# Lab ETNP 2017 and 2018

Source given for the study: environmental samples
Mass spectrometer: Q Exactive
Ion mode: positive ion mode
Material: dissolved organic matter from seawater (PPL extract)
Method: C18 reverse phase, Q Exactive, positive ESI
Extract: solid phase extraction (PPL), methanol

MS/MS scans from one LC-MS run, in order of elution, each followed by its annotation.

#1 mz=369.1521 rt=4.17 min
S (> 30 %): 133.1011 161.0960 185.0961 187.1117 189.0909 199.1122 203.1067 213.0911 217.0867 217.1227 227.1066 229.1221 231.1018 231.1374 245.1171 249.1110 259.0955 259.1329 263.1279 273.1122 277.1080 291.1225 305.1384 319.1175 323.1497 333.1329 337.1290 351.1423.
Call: The ion is C18H25O8+. Another ion of the same compound would help confirm this. Confidence 0.90.
Peaks: m/z 351.1423 C18H23O7+ (loss of H2O) | m/z 337.1290 C17H21O7+ (loss of CH4O) | m/z 333.1329 C18H21O6+ (loss of 2 H2O) | m/z 323.1497 C17H23O6+ (loss of CH2O2) | m/z 319.1175 C17H19O6+ (loss of CH6O2) | m/z 305.1384 C17H21O5+ (loss of CH2O2 + H2O) | m/z 291.1225 C16H19O5+ (loss of C2H6O3) | m/z 277.1080 C15H17O5+ (loss of C3H8O3) | m/z 273.1122 C16H17O4+ (loss of C2H8O4) | m/z 263.1279 C15H19O4+ | m/z 259.1329 C16H19O3+ | m/z 259.0955 C15H15O4+ | m/z 249.1110 C14H17O4+ | m/z 245.1171 C15H17O3+ | m/z 231.1374 C15H19O2+ | m/z 231.1018 C14H15O3+ | m/z 229.1221 C15H17O2+ | m/z 227.1066 C15H15O2+ | m/z 217.1227 C14H17O2+ | m/z 217.0867 C13H13O3+ | m/z 203.1067 C13H15O2+ | m/z 199.1122 C14H15O+ | m/z 189.0909 C12H13O2+ | m/z 187.1117 C13H15O+ | m/z 185.0961 C13H13O+ | m/z 161.0960 C11H13O+ | m/z 133.1011 C10H13+

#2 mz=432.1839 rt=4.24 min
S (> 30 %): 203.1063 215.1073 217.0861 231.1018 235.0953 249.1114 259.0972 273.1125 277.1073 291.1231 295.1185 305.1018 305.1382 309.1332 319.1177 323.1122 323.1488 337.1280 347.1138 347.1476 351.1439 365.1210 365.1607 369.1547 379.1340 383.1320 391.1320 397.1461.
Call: Likely formula C19H26O10 ([M+NH4]+, ion C19H30NO10+). Confidence 0.93.
Peaks: m/z 383.1320 C18H23O9+ (loss of CH7NO) | m/z 369.1547 C18H25O8+ (loss of CH5NO2) | m/z 351.1439 C18H23O7+ (loss of CH7NO3) | m/z 347.1138 C18H19O7+ (loss of CH11NO3) | m/z 337.1280 C17H21O7+ (loss of C2H9NO3) | m/z 323.1488 C17H23O6+ | m/z 323.1122 C16H19O7+ | m/z 319.1177 C17H19O6+ | m/z 309.1332 C16H21O6+ | m/z 305.1382 C17H21O5+ | m/z 305.1018 C16H17O6+ | m/z 295.1185 C15H19O6+ | m/z 291.1231 C16H19O5+ | m/z 273.1125 C16H17O4+ | m/z 249.1114 C14H17O4+ | m/z 235.0953 C13H15O4+ | m/z 231.1018 C14H15O3+ | m/z 217.0861 C13H13O3+ | m/z 215.1073 C14H15O2+ | m/z 203.1063 C13H15O2+

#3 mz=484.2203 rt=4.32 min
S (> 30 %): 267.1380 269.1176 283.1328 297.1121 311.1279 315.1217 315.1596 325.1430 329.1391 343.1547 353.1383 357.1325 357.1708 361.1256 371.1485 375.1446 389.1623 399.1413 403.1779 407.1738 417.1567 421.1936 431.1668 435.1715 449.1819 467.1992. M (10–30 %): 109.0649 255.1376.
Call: The ion is C23H34NO10+. Confidence 0.99.
Peaks: m/z 449.1819 C23H29O9+ (loss of H2O + NH3) | m/z 421.1936 C18H31NO10+• | m/z 417.1567 C22H25O8+ (loss of CH9NO2) | m/z 375.1446 C20H23O7+ | m/z 371.1485 C21H23O6+ | m/z 357.1708 C21H25O5+ | m/z 357.1325 C20H21O6+ | m/z 353.1383 C21H21O5+ | m/z 343.1547 C20H23O5+ | m/z 325.1430 C20H21O4+ | m/z 315.1596 C19H23O4+ | m/z 255.1376 C17H19O2+ | m/z 109.0649 C7H9O+

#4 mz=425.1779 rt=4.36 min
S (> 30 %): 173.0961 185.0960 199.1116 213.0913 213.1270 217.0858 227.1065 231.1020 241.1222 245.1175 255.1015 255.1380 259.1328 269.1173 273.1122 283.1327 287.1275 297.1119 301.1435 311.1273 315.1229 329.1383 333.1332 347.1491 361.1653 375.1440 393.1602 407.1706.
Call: Likely formula C21H28O9 ([M+H]+, ion C21H29O9+). Confidence 0.97.
Peaks: m/z 407.1706 C21H27O8+ (loss of H2O) | m/z 375.1440 C20H23O7+ (loss of CH6O2) | m/z 361.1653 C20H25O6+ (loss of CH2O2 + H2O) | m/z 347.1491 C19H23O6+ (loss of C2H6O3) | m/z 333.1332 C18H21O6+ (loss of C3H8O3) | m/z 329.1383 C19H21O5+ (loss of C2H8O4) | m/z 315.1229 C18H19O5+ | m/z 311.1273 C19H19O4+ | m/z 301.1435 C18H21O4+ | m/z 297.1119 C18H17O4+ | m/z 287.1275 C17H19O4+ | m/z 283.1327 C18H19O3+ | m/z 273.1122 C16H17O4+ | m/z 259.1328 C16H19O3+ | m/z 255.1380 C17H19O2+ | m/z 245.1175 C15H17O3+ | m/z 241.1222 C16H17O2+ | m/z 231.1020 C14H15O3+ | m/z 227.1065 C15H15O2+ | m/z 217.0858 C13H13O3+ | m/z 213.1270 C15H17O+ | m/z 213.0913 C14H13O2+ | m/z 199.1116 C14H15O+ | m/z 185.0960 C13H13O+ | m/z 173.0961 C12H13O+

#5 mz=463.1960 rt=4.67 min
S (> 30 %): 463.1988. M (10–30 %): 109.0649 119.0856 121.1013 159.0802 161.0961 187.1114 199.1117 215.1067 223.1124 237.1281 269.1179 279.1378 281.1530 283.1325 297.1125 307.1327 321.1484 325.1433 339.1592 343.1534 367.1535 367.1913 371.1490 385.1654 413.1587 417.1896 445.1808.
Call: The ion is C24H31O9+. Confidence 0.98.
Peaks: m/z 463.1988 C24H31O9+ (precursor) | m/z 417.1896 C23H29O7+ (loss of CH2O2) | m/z 413.1587 C23H25O7+ (loss of CH6O2) | m/z 385.1654 C22H25O6+ (loss of C2H6O3) | m/z 371.1490 C21H23O6+ (loss of C3H8O3) | m/z 367.1913 C23H27O4+ (loss of CH4O5) | m/z 367.1535 C22H23O5+ (loss of C2H8O4) | m/z 343.1534 C20H23O5+ | m/z 339.1592 C21H23O4+ | m/z 325.1433 C20H21O4+ | m/z 321.1484 C21H21O3+ | m/z 297.1125 C18H17O4+ | m/z 283.1325 C18H19O3+ | m/z 281.1530 C19H21O2+ | m/z 279.1378 C19H19O2+ | m/z 269.1179 C17H17O3+ | m/z 237.1281 C17H17O+ | m/z 223.1124 C16H15O+ | m/z 215.1067 C14H15O2+ | m/z 199.1117 C14H15O+ | m/z 187.1114 C13H15O+ | m/z 161.0961 C11H13O+ | m/z 159.0802 C11H11O+ | m/z 121.1013 C9H13+ | m/z 119.0856 C9H11+ | m/z 109.0649 C7H9O+

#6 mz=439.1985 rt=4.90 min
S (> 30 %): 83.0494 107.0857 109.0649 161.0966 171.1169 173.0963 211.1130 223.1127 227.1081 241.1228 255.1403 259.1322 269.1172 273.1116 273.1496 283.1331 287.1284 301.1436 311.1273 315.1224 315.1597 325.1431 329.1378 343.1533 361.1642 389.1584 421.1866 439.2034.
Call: The ion is C22H31O9+. Confidence 0.93.
Peaks: m/z 421.1866 C22H29O8+ (loss of H2O) | m/z 389.1584 C21H25O7+ (loss of CH6O2) | m/z 361.1642 C20H25O6+ (loss of C2H6O3) | m/z 343.1533 C20H23O5+ (loss of C2H8O4) | m/z 329.1378 C19H21O5+ | m/z 325.1431 C20H21O4+ | m/z 315.1597 C19H23O4+ | m/z 311.1273 C19H19O4+ | m/z 301.1436 C18H21O4+ | m/z 287.1284 C17H19O4+ | m/z 273.1496 C17H21O3+ | m/z 273.1116 C16H17O4+ | m/z 259.1322 C16H19O3+ | m/z 241.1228 C16H17O2+ | m/z 223.1127 C16H15O+ | m/z 173.0963 C12H13O+ | m/z 171.1169 C13H15+ | m/z 161.0966 C11H13O+ | m/z 109.0649 C7H9O+ | m/z 107.0857 C8H11+ | m/z 83.0494 C5H7O+

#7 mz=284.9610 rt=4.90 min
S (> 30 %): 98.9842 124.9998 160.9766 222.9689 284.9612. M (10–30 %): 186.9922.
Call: Neutral formula C6H12Cl3O4P ([M+H]+); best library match Tris(2-chloroethyl) phosphate, SMILES O=P(OCCCl)(OCCCl)OCCCl. No standard was run, so an isomer is possible.

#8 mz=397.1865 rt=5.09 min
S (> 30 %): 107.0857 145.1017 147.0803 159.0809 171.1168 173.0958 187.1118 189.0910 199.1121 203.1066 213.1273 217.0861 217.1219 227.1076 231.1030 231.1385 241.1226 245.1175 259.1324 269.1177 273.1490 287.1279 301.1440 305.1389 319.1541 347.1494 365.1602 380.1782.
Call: Likely formula C20H28O8 ([M+H]+, ion C20H29O8+). Confidence 0.94.
Peaks: m/z 365.1602 C19H25O7+ (loss of CH4O) | m/z 347.1494 C19H23O6+ (loss of CH6O2) | m/z 319.1541 C18H23O5+ (loss of C2H6O3) | m/z 305.1389 C17H21O5+ (loss of C3H8O3) | m/z 301.1440 C18H21O4+ (loss of C2H8O4) | m/z 287.1279 C17H19O4+ | m/z 273.1490 C17H21O3+ | m/z 269.1177 C17H17O3+ | m/z 259.1324 C16H19O3+ | m/z 245.1175 C15H17O3+ | m/z 231.1385 C15H19O2+ | m/z 217.1219 C14H17O2+ | m/z 217.0861 C13H13O3+ | m/z 213.1273 C15H17O+ | m/z 203.1066 C13H15O2+ | m/z 199.1121 C14H15O+ | m/z 189.0910 C12H13O2+ | m/z 187.1118 C13H15O+ | m/z 173.0958 C12H13O+ | m/z 171.1168 C13H15+ | m/z 159.0809 C11H11O+ | m/z 147.0803 C10H11O+ | m/z 145.1017 C11H13+ | m/z 107.0857 C8H11+

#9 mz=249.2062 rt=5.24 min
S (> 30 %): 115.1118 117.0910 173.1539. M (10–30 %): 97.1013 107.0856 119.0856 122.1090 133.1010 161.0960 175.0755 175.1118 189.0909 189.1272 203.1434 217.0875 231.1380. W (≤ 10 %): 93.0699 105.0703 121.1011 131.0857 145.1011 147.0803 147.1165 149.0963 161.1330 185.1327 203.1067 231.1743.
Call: Likely formula C13H28O4 ([M+H]+, ion C13H29O4+). Confidence 0.98.
Peaks: m/z 173.1539 C10H21O2+ (loss of C3H8O2) | m/z 161.1330 C12H17+ (loss of CH12O4) | m/z 147.1165 C11H15+ | m/z 133.1010 C10H13+ | m/z 121.1011 C9H13+ | m/z 119.0856 C9H11+ | m/z 117.0910 C6H13O2+ | m/z 115.1118 C7H15O+ | m/z 107.0856 C8H11+ | m/z 105.0703 C8H9+ | m/z 97.1013 C7H13+ | m/z 93.0699 C7H9+

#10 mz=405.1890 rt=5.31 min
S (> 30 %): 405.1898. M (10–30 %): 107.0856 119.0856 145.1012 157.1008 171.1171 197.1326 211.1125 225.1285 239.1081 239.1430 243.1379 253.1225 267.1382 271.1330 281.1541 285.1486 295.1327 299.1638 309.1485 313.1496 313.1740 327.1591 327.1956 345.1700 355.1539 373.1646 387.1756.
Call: The ion is C22H29O7+. Confidence 1.00.
Peaks: m/z 405.1898 C22H29O7+ (precursor) | m/z 373.1646 C21H25O6+ (loss of CH4O) | m/z 355.1539 C21H23O5+ (loss of CH6O2) | m/z 345.1700 C20H25O5+ (loss of C2H4O2) | m/z 327.1956 C21H27O3+ (loss of CH2O4) | m/z 327.1591 C20H23O4+ (loss of C2H6O3) | m/z 309.1485 C20H21O3+ (loss of C2H8O4) | m/z 299.1638 C19H23O3+ | m/z 295.1327 C19H19O3+ | m/z 285.1486 C18H21O3+ | m/z 281.1541 C19H21O2+ | m/z 271.1330 C17H19O3+ | m/z 267.1382 C18H19O2+ | m/z 253.1225 C17H17O2+ | m/z 243.1379 C16H19O2+ | m/z 239.1430 C17H19O+ | m/z 225.1285 C16H17O+ | m/z 211.1125 C15H15O+ | m/z 197.1326 C15H17+ | m/z 171.1171 C13H15+ | m/z 157.1008 C12H13+ | m/z 145.1012 C11H13+ | m/z 119.0856 C9H11+ | m/z 107.0856 C8H11+

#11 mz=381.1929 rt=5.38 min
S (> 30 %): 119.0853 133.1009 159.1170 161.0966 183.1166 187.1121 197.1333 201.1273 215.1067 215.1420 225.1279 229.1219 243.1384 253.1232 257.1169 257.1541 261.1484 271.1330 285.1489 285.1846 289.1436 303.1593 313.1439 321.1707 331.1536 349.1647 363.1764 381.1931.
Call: Likely formula C20H28O7 ([M+H]+, ion C20H29O7+). Confidence 0.92.
Peaks: m/z 381.1931 C20H29O7+ (precursor) | m/z 349.1647 C19H25O6+ (loss of CH4O) | m/z 331.1536 C19H23O5+ (loss of CH6O2) | m/z 321.1707 C18H25O5+ (loss of C2H4O2) | m/z 313.1439 C19H21O4+ (loss of CH8O3) | m/z 303.1593 C18H23O4+ (loss of C2H6O3) | m/z 289.1436 C17H21O4+ (loss of C3H8O3) | m/z 285.1846 C19H25O2+ (loss of CH4O5) | m/z 285.1489 C18H21O3+ (loss of C2H8O4) | m/z 271.1330 C17H19O3+ | m/z 261.1484 C16H21O3+ | m/z 257.1541 C17H21O2+ | m/z 253.1232 C17H17O2+ | m/z 243.1384 C16H19O2+ | m/z 229.1219 C15H17O2+ | m/z 215.1420 C15H19O+ | m/z 215.1067 C14H15O2+ | m/z 201.1273 C14H17O+ | m/z 197.1333 C15H17+ | m/z 187.1121 C13H15O+ | m/z 183.1166 C14H15+ | m/z 161.0966 C11H13O+ | m/z 159.1170 C12H15+ | m/z 133.1009 C10H13+ | m/z 119.0853 C9H11+

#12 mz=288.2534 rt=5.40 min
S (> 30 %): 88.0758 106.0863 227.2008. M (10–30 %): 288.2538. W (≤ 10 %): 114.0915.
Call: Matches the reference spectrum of Lauryl diethanolamide. Formula C16H33NO3, ion [M+H]+, structure CCCCCCCCCCCC(=O)N(CCO)CCO. Chain, branch and double-bond positions are not determined.
Peaks: m/z 288.2538 C16H34NO3+ (precursor) | m/z 227.2008 C14H27O2+ (loss of C2H7NO) | m/z 106.0863 C4H12NO2+ | m/z 88.0758 C4H10NO+

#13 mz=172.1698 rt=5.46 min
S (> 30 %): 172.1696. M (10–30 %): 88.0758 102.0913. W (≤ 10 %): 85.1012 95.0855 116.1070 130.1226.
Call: Likely formula C10H21NO ([M+H]+, ion C10H22NO+). Confidence 1.00.
Peaks: m/z 172.1696 C10H22NO+ (precursor) | m/z 130.1226 C7H16NO+ (loss of C3H6) | m/z 116.1070 C6H14NO+ (loss of C4H8) | m/z 102.0913 C5H12NO+ (loss of C5H10) | m/z 95.0855 C7H11+ (loss of C3H11NO) | m/z 88.0758 C4H10NO+ (loss of C6H12) | m/z 85.1012 C6H13+ (loss of C4H9NO)
Chance of each structure for C10H21NO [M+H]+: Decanamide, CCCCCCCCCC(N)=O: 0.20 | other: 0.80

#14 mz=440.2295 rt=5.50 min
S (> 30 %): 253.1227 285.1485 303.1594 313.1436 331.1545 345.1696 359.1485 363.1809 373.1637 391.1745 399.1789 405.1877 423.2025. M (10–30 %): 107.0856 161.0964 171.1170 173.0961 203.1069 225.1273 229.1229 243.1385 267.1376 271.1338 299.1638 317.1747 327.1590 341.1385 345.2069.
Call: Likely formula C22H30O8 ([M+NH4]+, ion C22H34NO8+). Confidence 0.96.
Peaks: m/z 423.2025 C22H31O8+ (loss of NH3) | m/z 391.1745 C21H27O7+ (loss of CH7NO) | m/z 373.1637 C21H25O6+ (loss of CH9NO2) | m/z 363.1809 C20H27O6+ (loss of C2H7NO2) | m/z 359.1485 C20H23O6+ (loss of C2H11NO2) | m/z 345.2069 C21H29O4+ (loss of CH5NO4) | m/z 345.1696 C20H25O5+ (loss of C2H9NO3) | m/z 341.1385 C20H21O5+ (loss of C2H13NO3) | m/z 331.1545 C19H23O5+ | m/z 327.1590 C20H23O4+ | m/z 317.1747 C19H25O4+ | m/z 313.1436 C19H21O4+ | m/z 303.1594 C18H23O4+ | m/z 299.1638 C19H23O3+ | m/z 243.1385 C16H19O2+ | m/z 229.1229 C15H17O2+ | m/z 225.1273 C16H17O+ | m/z 203.1069 C13H15O2+ | m/z 173.0961 C12H13O+ | m/z 171.1170 C13H15+ | m/z 161.0964 C11H13O+ | m/z 107.0856 C8H11+

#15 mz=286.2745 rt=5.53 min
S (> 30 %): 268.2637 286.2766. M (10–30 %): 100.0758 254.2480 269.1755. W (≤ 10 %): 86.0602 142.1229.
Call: Likely formula C17H35NO2 ([M+H]+, ion C17H36NO2+). Confidence 0.83.
Peaks: m/z 286.2766 C17H36NO2+ (precursor) | m/z 268.2637 C17H34NO+ (loss of H2O) | m/z 254.2480 C16H32NO+ (loss of CH4O) | m/z 142.1229 C8H16NO+ | m/z 100.0758 C5H10NO+ | m/z 86.0602 C4H8NO+

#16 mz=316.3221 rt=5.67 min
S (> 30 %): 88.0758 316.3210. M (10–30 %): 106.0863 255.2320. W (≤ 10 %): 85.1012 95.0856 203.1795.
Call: The ion is C19H42NO2+. Likely class: Fatty Acyls. Confidence 1.00.
Peaks: m/z 316.3210 C19H42NO2+ (precursor) | m/z 95.0856 C7H11+ | m/z 85.1012 C6H13+

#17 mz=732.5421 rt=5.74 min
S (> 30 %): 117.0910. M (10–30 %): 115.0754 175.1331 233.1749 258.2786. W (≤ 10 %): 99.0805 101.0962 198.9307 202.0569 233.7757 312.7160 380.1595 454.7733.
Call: The ion is C36H78NO13+. Likely class: Organooxygen compounds. Confidence 0.97.
Peaks: m/z 258.2786 C16H36NO+ | m/z 233.1749 C12H25O4+ | m/z 202.0569 C4H12NO8+ | m/z 175.1331 C9H19O3+ | m/z 117.0910 C6H13O2+ | m/z 115.0754 C6H11O2+ | m/z 101.0962 C6H13O+ | m/z 99.0805 C6H11O+

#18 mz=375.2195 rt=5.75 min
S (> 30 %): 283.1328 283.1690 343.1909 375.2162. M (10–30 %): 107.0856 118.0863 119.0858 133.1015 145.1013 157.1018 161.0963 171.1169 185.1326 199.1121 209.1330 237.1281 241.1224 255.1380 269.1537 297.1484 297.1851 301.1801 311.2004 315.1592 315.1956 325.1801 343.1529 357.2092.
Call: The ion is C22H31O5+. Confidence 1.00.
Peaks: m/z 375.2162 C22H31O5+ (precursor) | m/z 343.1909 C21H27O4+ (loss of CH4O) | m/z 325.1801 C21H25O3+ (loss of CH6O2) | m/z 315.1956 C20H27O3+ (loss of C2H4O2) | m/z 315.1592 C19H23O4+ (loss of C3H8O) | m/z 311.2004 C21H27O2+ (loss of CH2O2 + H2O) | m/z 301.1801 C19H25O3+ (loss of C3H6O2) | m/z 297.1851 C20H25O2+ (loss of C2H6O3) | m/z 297.1484 C19H21O3+ (loss of C3H10O2) | m/z 283.1690 C19H23O2+ (loss of C3H8O3) | m/z 269.1537 C18H21O2+ | m/z 255.1380 C17H19O2+ | m/z 241.1224 C16H17O2+ | m/z 209.1330 C16H17+ | m/z 199.1121 C14H15O+ | m/z 185.1326 C14H17+ | m/z 171.1169 C13H15+ | m/z 161.0963 C11H13O+ | m/z 157.1018 C12H13+ | m/z 145.1013 C11H13+ | m/z 133.1015 C10H13+ | m/z 119.0858 C9H11+ | m/z 107.0856 C8H11+

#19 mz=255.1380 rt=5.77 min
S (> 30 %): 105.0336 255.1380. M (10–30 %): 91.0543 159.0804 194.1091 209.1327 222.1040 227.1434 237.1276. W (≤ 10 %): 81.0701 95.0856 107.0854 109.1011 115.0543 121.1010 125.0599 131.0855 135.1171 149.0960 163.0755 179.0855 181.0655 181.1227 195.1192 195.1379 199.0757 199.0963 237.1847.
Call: The ion is C17H19O2+. Confidence 1.00.
Peaks: m/z 255.1380 C17H19O2+ (precursor) | m/z 237.1276 C17H17O+ (loss of H2O) | m/z 227.1434 C16H19O+ (loss of CO) | m/z 222.1040 C16H14O+• | m/z 209.1327 C16H17+ (loss of CH2O2) | m/z 199.0757 C13H11O2+ (loss of C4H8) | m/z 194.1091 C15H14+• | m/z 181.0655 C13H9O+ (loss of C4H10O) | m/z 179.0855 C14H11+ (loss of C3H8O2) | m/z 163.0755 C10H11O2+ (loss of C7H8) | m/z 159.0804 C11H11O+ (loss of C6H8O) | m/z 149.0960 C10H13O+ | m/z 135.1171 C10H15+ | m/z 131.0855 C10H11+ | m/z 125.0599 C7H9O2+ | m/z 121.1010 C9H13+ | m/z 115.0543 C9H7+ | m/z 109.1011 C8H13+ | m/z 107.0854 C8H11+ | m/z 105.0336 C7H5O+ | m/z 95.0856 C7H11+ | m/z 91.0543 C7H7+ | m/z 81.0701 C6H9+

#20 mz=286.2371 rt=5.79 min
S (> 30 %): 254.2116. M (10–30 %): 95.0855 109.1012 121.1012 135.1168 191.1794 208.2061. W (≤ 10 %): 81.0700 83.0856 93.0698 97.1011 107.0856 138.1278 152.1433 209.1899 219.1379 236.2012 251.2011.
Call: Likely formula C16H31NO3 ([M+H]+, ion C16H32NO3+). Confidence 0.99.
Peaks: m/z 254.2116 C15H28NO2+ (loss of CH4O) | m/z 251.2011 C16H27O2+ (loss of H2O + NH3) | m/z 236.2012 C15H26NO+ (loss of CH6O2) | m/z 209.1899 C14H25O+ (loss of C2H7NO2) | m/z 208.2061 C14H26N+ (loss of C2H6O3) | m/z 191.1794 C14H23+ (loss of C2H9NO3) | m/z 152.1433 C10H18N+ | m/z 138.1278 C9H16N+ | m/z 135.1168 C10H15+ | m/z 121.1012 C9H13+ | m/z 109.1012 C8H13+ | m/z 107.0856 C8H11+ | m/z 97.1011 C7H13+ | m/z 95.0855 C7H11+ | m/z 93.0698 C7H9+ | m/z 83.0856 C6H11+ | m/z 81.0700 C6H9+

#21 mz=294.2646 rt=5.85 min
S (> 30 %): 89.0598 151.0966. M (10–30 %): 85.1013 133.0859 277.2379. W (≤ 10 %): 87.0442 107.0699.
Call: Likely formula C15H32O4 ([M+NH4]+, ion C15H36NO4+). Confidence 0.99.
Peaks: m/z 277.2379 C15H33O4+ (loss of NH3) | m/z 151.0966 C6H15O4+ | m/z 107.0699 C4H11O3+ | m/z 87.0442 C4H7O2+ | m/z 85.1013 C6H13+
Chance of each structure for C15H32O4 [M+NH4]+: 2-[2-(2-nonoxyethoxy)ethoxy]ethanol, CCCCCCCCCOCCOCCOCCO: 0.45 | 2-[2-[2-(7-methyloctoxy)ethoxy]ethoxy]ethanol, CC(C)CCCCCCOCCOCCOCCO: 0.04 | other: 0.51

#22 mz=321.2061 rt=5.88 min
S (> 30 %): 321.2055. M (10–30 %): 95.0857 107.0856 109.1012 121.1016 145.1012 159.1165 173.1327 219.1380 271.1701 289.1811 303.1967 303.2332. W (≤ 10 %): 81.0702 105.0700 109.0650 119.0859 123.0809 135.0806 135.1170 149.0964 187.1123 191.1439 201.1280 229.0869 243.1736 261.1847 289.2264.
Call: The ion is C19H29O4+. Confidence 0.99.
Peaks: m/z 321.2055 C19H29O4+ (precursor) | m/z 303.1967 C19H27O3+ (loss of H2O) | m/z 289.1811 C18H25O3+ (loss of CH4O) | m/z 271.1701 C18H23O2+ (loss of CH6O2) | m/z 261.1847 C17H25O2+ (loss of C2H4O2) | m/z 243.1736 C17H23O+ (loss of C2H6O3) | m/z 219.1380 C14H19O2+ | m/z 201.1280 C14H17O+ | m/z 191.1439 C13H19O+ | m/z 187.1123 C13H15O+ | m/z 173.1327 C13H17+ | m/z 159.1165 C12H15+ | m/z 149.0964 C10H13O+ | m/z 145.1012 C11H13+ | m/z 135.1170 C10H15+ | m/z 135.0806 C9H11O+ | m/z 123.0809 C8H11O+ | m/z 121.1016 C9H13+ | m/z 119.0859 C9H11+ | m/z 109.1012 C8H13+ | m/z 109.0650 C7H9O+ | m/z 107.0856 C8H11+ | m/z 105.0700 C8H9+ | m/z 95.0857 C7H11+ | m/z 81.0702 C6H9+
